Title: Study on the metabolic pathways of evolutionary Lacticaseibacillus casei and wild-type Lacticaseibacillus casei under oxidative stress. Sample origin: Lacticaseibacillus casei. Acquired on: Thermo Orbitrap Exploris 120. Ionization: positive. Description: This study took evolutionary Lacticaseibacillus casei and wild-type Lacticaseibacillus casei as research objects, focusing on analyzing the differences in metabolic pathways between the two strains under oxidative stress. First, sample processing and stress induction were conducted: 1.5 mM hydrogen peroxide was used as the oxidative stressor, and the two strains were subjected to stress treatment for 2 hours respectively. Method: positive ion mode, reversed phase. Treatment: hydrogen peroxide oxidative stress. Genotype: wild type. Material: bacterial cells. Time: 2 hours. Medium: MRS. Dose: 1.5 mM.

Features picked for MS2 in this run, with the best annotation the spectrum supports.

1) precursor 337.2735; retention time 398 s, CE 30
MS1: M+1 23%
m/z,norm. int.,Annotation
55.0543,0.24,C4H7+
57.0335,0.27,C3H5O+
67.0542,0.62,C5H7+
69.0699,0.61,C5H9+
81.0699,1.00,C6H9+
83.0856,0.52,C6H11+
93.0698,0.18,C7H9+
95.0855,0.87,C7H11+
97.1013,0.35,C7H13+
107.0855,0.20,C8H11+
109.1011,0.53,C8H13+
121.1013,0.21,C9H13+
123.1171,0.26,C9H15+
337.2738,0.87,C21H37O3+ precursor
Assignment: Ion formula C21H37O3+; adduct and structure open.

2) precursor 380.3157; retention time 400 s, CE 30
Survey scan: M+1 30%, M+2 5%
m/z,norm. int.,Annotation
67.0542,0.04,C5H7+
72.0808,0.99,C4H10N+
81.0699,0.08,C6H9+
95.0854,0.10,C7H11+
109.1011,0.07,C8H13+
118.0862,1.00,C5H12NO2+
123.1167,0.04,C9H15+
245.2265,0.05,C18H29+
334.3106,0.07,C22H40NO+
Assignment: C23H42NO3+; most likely C23H41NO3 as [M+H]+. No structure assigned. Likely class: Carboxylic acids and derivatives.

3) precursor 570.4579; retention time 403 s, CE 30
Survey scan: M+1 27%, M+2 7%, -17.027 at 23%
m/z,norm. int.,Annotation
87.0442,0.06,C4H7O2+
89.0597,1.00,C4H9O2+
130.0867,0.05,
133.0860,0.70,C6H13O3+
177.1121,0.15,C8H17O4+
311.2946,0.13,C20H39O2+
Assignment: C29H64NO9+; most likely C29H60O9 as [M+NH4]+. No structure assigned. Likely class: Organooxygen compounds.
Ranked candidates for C29H60O9 [M+NH4]+: 26% CCCCCCCCCCCC(C)OCCOCCOCCOCCOCCOCCOCCOCCO; 14% CCCCCCCCCCCCCOCCOCCOCCOCCOCCOCCOCCOCCO; 4% CCCCCCCCCCC(CC)OCCOCCOCCOCCOCCOCCOCCOCCO (in silico); 3% CCCCCCC(CCCCCC)OCCOCCOCCOCCOCCOCCOCCOCCO (in silico); 53% none of these

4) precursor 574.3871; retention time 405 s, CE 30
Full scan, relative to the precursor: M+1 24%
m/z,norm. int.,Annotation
67.0543,0.24,C5H7+
69.0335,0.18,C4H5O+
81.0699,0.46,C6H9+
87.0441,0.39,C4H7O2+
89.0597,1.00,
95.0855,0.45,C7H11+
99.0441,0.21,C5H7O2+
109.1011,0.23,C8H13+
123.1167,0.13,C9H15+
133.0860,0.59,
155.0704,0.13,C8H11O3+
177.1120,0.13,
292.3000,0.16,C20H38N+
307.2632,0.74,C20H35O2+
Assignment: Formula C30H56NO7P ([M+H]+), rings plus double bonds: 4. No structure assigned.

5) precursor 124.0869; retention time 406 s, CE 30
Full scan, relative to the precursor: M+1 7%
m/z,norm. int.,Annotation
42.0338,0.03,C2H4N+
83.0604,0.01,C4H7N2+
124.0868,1.00,C6H10N3+ precursor
Assignment: Ion formula C6H10N3+; adduct and structure open.
